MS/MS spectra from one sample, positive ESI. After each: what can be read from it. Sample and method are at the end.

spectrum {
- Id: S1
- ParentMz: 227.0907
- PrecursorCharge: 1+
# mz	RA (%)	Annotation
69.0698	6	C5H9+ loss of C6H6O5
83.0853	5	C6H11+ loss of C5H4O5
95.0852	4	C7H11+ loss of C4H4O5
123.0436	10	C7H7O2+ loss of C4H8O3
137.0594	4	C8H9O2+ loss of C3H6O3
141.0542	8	C7H9O3+ loss of C4H6O2
151.0749	12	C9H11O2+ loss of C2H4O3
165.0541	13	C9H9O3+ loss of C2H6O2
167.0335	7	C8H7O4+ loss of C3H8O
167.0698	14	C9H11O3+ loss of C2H4O2
183.0647	100	C9H11O4+ loss of C2H4O
184.0687	5
209.0804	11	C11H13O4+ loss of H2O
227.0905	71	C11H15O5+ (precursor)
}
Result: C11H15O5+; most likely C11H14O5 as [M+H]+. No structure assigned. Estimated probability 0.76. It comes off at 5 s.

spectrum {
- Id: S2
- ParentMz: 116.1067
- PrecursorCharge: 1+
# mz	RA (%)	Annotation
55.0544	5	C4H7+ loss of C2H7NO
57.0336	4	C3H5O+ loss of C3H9N
57.0700	34	C4H9+ loss of C2H5NO
69.0334	4
69.0698	15	C5H9+ loss of CH5NO
70.0650	5	C4H8N+ loss of C2H6O
70.0731	3
71.0490	5	C4H7O+ loss of C2H7N
73.0283	4
73.0646	3	C4H9O+ loss of C2H5N
75.0439	4
87.0439	3
88.0754	3	C4H10NO+ loss of C2H4
89.0595	9
93.0364	7
97.0646	3
98.0961	6	C6H12N+ loss of H2O
116.1067	100	C6H14NO+ (precursor)
}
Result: The ion is C6H14NO+. Estimated probability 1.00. It comes off at 8 s.

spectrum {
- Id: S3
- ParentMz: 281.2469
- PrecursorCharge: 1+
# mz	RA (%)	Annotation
55.0544	39	C4H7+
57.0700	39	C4H9+
67.0542	27	C5H7+
69.0698	100	C5H9+
81.0697	64	C6H9+
83.0853	96	C6H11+ loss of C12H22O2
95.0853	71	C7H11+ loss of C11H22O2
97.1010	95	C7H13+ loss of C11H20O2
107.0853	26	C8H11+ loss of C10H22O2
109.1010	49	C8H13+ loss of C10H20O2
111.1166	46	C8H15+ loss of C10H18O2
119.0853	28	C9H11+ loss of C9H22O2
121.1009	28
133.1009	40	C10H13+ loss of C8H20O2
147.1164	30	C11H15+ loss of C7H18O2
161.1320	32
245.2258	64	C18H29+ loss of 2 H2O
263.2363	43	C18H31O+ loss of H2O
}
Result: The ion is C18H33O2+. Likely class: Fatty Acyls. Estimated probability 1.00. It comes off at 13 s.

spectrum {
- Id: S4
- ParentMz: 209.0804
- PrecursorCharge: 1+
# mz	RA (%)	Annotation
69.0334	52	C4H5O+ loss of C7H8O3
105.0697	15	C8H9+ loss of C3H4O4
119.0853	10	C9H11+ loss of C2H2O4
120.0806	9
123.0437	41	C7H7O2+ loss of C4H6O2
123.0801	8	C8H11O+ loss of C3H2O3
133.0645	13	C9H9O+ loss of C2H4O3
135.0439	8	C8H7O2+ loss of C3H6O2
135.0801	21	C9H11O+ loss of C2H2O3
149.0230	38	C8H5O3+ loss of C3H8O
149.0593	19	C9H9O2+ loss of C2H4O2
151.0386	10	C8H7O3+ loss of C3H6O
163.0749	27	C10H11O2+ loss of CH2O2
165.0906	7	C10H13O2+ loss of CO2
167.0699	16	C9H11O3+ loss of C2H2O
177.0542	11	C10H9O3+ loss of CH4O
191.0698	32	C11H11O3+ loss of H2O
209.0802	100	C11H13O4+ (precursor)
}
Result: Formula only (level 4): ion C11H13O4+; adduct uncertain. It comes off at 14 s.

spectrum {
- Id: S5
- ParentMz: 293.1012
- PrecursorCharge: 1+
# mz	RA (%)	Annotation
201.0903	8	C13H13O2+ loss of C2H4O4
211.0747	5	C14H11O2+ loss of CH6O4
213.0905	5	C14H13O2+ loss of CH4O4
229.0854	24	C14H13O3+ loss of CH2O2 + H2O
231.1012	4	C14H15O3+ loss of CH2O3
239.0693	6	C15H11O3+ loss of 3 H2O
257.0801	100	C15H13O4+ loss of 2 H2O
258.0833	9
275.0906	32	C15H15O5+ loss of H2O
}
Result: [M+H]+ of C15H16O6. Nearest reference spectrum Altenuene, COc1cc(O)c2c(c1)C1=CC(O)C(O)CC1(C)OC2=O; the fit is partial, so an isomer is as likely. Compound class: Organoheterocyclic compounds / Benzopyrans. It comes off at 20 s.

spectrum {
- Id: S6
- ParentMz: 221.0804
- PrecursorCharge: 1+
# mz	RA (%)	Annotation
58.0653	18
69.0334	17	C4H5O+ loss of C8H8O3
91.0538	7	C7H7+ loss of C5H6O4
111.0437	27	C6H7O2+ loss of C6H6O2
119.0488	21	C8H7O+ loss of C4H6O3
147.0802	12	C10H11O+ loss of C2H2O3
161.0592	12	C10H9O2+ loss of C2H4O2
161.0956	10
163.0385	7	C9H7O3+ loss of C3H6O
175.0744	45	C11H11O2+ loss of CH2O2
175.1108	12
178.1221	23
193.0017	8
193.0854	13	C11H13O3+ loss of CO
199.0072	13
203.0695	23	C12H11O3+ loss of H2O
203.1062	7
221.0798	100	C12H13O4+ (precursor)
}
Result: The ion is C12H13O4+. Estimated probability 1.00. It comes off at 21 s.

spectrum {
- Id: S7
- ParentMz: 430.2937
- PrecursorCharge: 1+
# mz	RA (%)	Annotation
119.0858	5	C9H11+
136.0615	22
161.1320	18	C12H17+
170.1168	34	C9H16NO2+
182.1170	28	C10H16NO2+
214.1068	100	C10H16NO4+
216.1225	6
248.9578	6
271.2054	5
330.9639	12
340.2253	5	C22H30NO2+ loss of C4H10O2
384.2883	4	C25H38NO2+ loss of CH2O2
394.2726	5	C26H36NO2+ loss of 2 H2O
412.2834	53	C26H38NO3+ loss of H2O
413.2856	12
430.2938	12	C26H40NO4+ (precursor)
}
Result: [M+H]+ of C26H39NO4; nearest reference CCC(C)c1c(O)c(C(=O)C2C3C(C)CC(C)CC3C=CC2C2(C)OC2C)c(O)n1C, or a close isomer. It comes off at 21 s.

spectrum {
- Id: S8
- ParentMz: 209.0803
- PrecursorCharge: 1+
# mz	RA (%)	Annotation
69.0334	35	C4H5O+ loss of C7H8O3
101.0594	7	C5H9O2+ loss of C6H4O2
105.0696	10	C8H9+ loss of C3H4O4
123.0437	30	C7H7O2+ loss of C4H6O2
123.0801	6	C8H11O+ loss of C3H2O3
133.0644	9	C9H9O+ loss of C2H4O3
135.0438	5	C8H7O2+ loss of C3H6O2
135.0800	15	C9H11O+ loss of C2H2O3
149.0229	9	C8H5O3+ loss of C3H8O
149.0592	13	C9H9O2+ loss of C2H4O2
159.0436	6	C10H7O2+ loss of CH6O2
163.0748	21	C10H11O2+ loss of CH2O2
165.0905	8	C10H13O2+ loss of CO2
167.0697	10	C9H11O3+ loss of C2H2O
177.0541	8	C10H9O3+ loss of CH4O
178.0970	6
191.0696	25	C11H11O3+ loss of H2O
209.0801	100	C11H13O4+ (precursor)
}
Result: Formula only (level 4): ion C11H13O4+; adduct uncertain. It comes off at 24 s.

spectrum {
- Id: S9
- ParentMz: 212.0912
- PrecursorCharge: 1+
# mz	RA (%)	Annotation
57.0700	100	C4H9+ loss of C6H5NO4
70.0650	14	C4H8N+ loss of C6H6O4
85.0646	15	C5H9O+ loss of C5H5NO3
119.0727	5
128.0339	13	C5H6NO3+ loss of C5H8O
132.0567	10
134.0596	10	C8H8NO+ loss of C2H6O3
140.0340	7	C6H6NO3+ loss of C4H8O
151.0726	20
152.0702	74	C8H10NO2+ loss of C2H4O2
153.0545	7	C8H9O3+ loss of C2H5NO
153.0743	6
156.0650	8	C7H10NO3+ loss of C3H4O
165.0655	37
170.0807	39	C8H12NO3+ loss of C2H2O
194.0804	30	C10H12NO3+ loss of H2O
195.0772	16
212.0903	19	C10H14NO4+ (precursor)
}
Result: The ion is C10H14NO4+. Estimated probability 0.99. It comes off at 28 s.

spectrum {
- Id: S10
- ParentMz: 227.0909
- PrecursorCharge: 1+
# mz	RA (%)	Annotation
70.0650	9
95.0853	8	C7H11+ loss of C4H4O5
121.1007	5
123.0437	12	C7H7O2+ loss of C4H8O3
136.1117	12
137.0594	5	C8H9O2+ loss of C3H6O3
141.0542	9	C7H9O3+ loss of C4H6O2
151.0741	23	C9H11O2+ loss of C2H4O3
163.9398	5
165.0542	14	C9H9O3+ loss of C2H6O2
165.0904	27	C10H13O2+ loss of CH2O3
167.0333	6	C8H7O4+ loss of C3H8O
167.0697	13	C9H11O3+ loss of C2H4O2
183.0647	100	C9H11O4+ loss of C2H4O
208.1326	29
209.0801	8	C11H13O4+ loss of H2O
209.1349	7
227.0904	70	C11H15O5+ (precursor)
}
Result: C11H15O5+; most likely C11H14O5 as [M+H]+. No structure assigned. Estimated probability 0.96. It comes off at 29 s.
Chance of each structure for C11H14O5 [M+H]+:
  pyrenocine B, COc1cc(=O)oc(C)c1C(=O)CC(C)O, p=10%
  Isochlamydosporol, COc1cc(=O)oc2c1C(O)OC(C)C2C, p=5%
  Cc1c(O)c2c(oc1=O)C(C)(O)C(C)OC2, p=4%
  1-(3-acetyl-5-methoxyfuran-2-yl)-3-hydroxybutan-1-one, COc1cc(C(C)=O)c(C(=O)CC(C)O)o1, p=3%
  not listed, p=78%

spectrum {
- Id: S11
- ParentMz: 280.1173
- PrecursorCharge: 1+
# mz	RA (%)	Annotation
67.0542	52	C5H7+
81.0697	77	C6H9+ loss of C8H9NO5
95.0853	75	C7H11+ loss of C7H7NO5
105.0697	52	C8H9+ loss of C6H9NO5
109.1009	39	C8H13+ loss of C6H5NO5
131.0851	32	C10H11+ loss of C4H7NO5
133.0645	66	C9H9O+ loss of C5H9NO4
148.0389	32	C8H6NO2+ loss of C6H12O3
149.0231	26	C8H5O3+ loss of C6H13NO2
151.0750	43	C9H11O2+ loss of C5H7NO3
159.0799	34	C11H11O+ loss of C3H7NO4
161.0592	100	C10H9O2+ loss of C4H9NO3
161.0953	26	C11H13O+ loss of C3H5NO4
176.0700	47	C10H10NO2+ loss of C4H8O3
179.0698	95	C10H11O3+ loss of C4H7NO2
187.0750	29	C12H11O2+ loss of C2H7NO3
202.0855	26	C12H12NO2+ loss of C2H6O3
208.0964	55	C11H14NO3+ loss of C3H4O2
}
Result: C14H18NO5+; most likely C14H17NO5 as [M+H]+. No structure assigned. Estimated probability 0.77. It comes off at 29 s.
Chance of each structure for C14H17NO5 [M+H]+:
  C=C1C(O)C2(C(=O)N1OC)C(=CCC)C=CC(=O)C2O, p=43%
  CCC=C1C=CC(=O)C(O)C12C(=O)N(OC)C1(C)OC21, p=7%
  not listed, p=50%

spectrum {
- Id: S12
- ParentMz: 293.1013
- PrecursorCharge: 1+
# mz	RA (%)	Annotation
100.0754	6
136.0615	74
197.0591	4	C13H9O2+ loss of C2H8O4
201.0907	9	C13H13O2+ loss of C2H4O4
211.0750	6	C14H11O2+ loss of CH6O4
213.0903	7	C14H13O2+ loss of CH4O4
229.0853	30	C14H13O3+ loss of CH2O2 + H2O
239.0695	8	C15H11O3+ loss of 3 H2O
257.0801	100	C15H13O4+ loss of 2 H2O
258.0835	8
275.0904	29	C15H15O5+ loss of H2O
}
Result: The ion is C15H17O6+. Estimated probability 1.00. It comes off at 31 s.

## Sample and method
Organism or sample type: Alternaria
Instrument: Q Exactive
Material: fungal culture extract
Time: 3 weeks
Method: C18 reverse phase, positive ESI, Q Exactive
Extract: ethyl acetate
Dataset: Chemical and Genetic Fungal Diversity
Keywords: LCMS, ALTERNARIA
Repository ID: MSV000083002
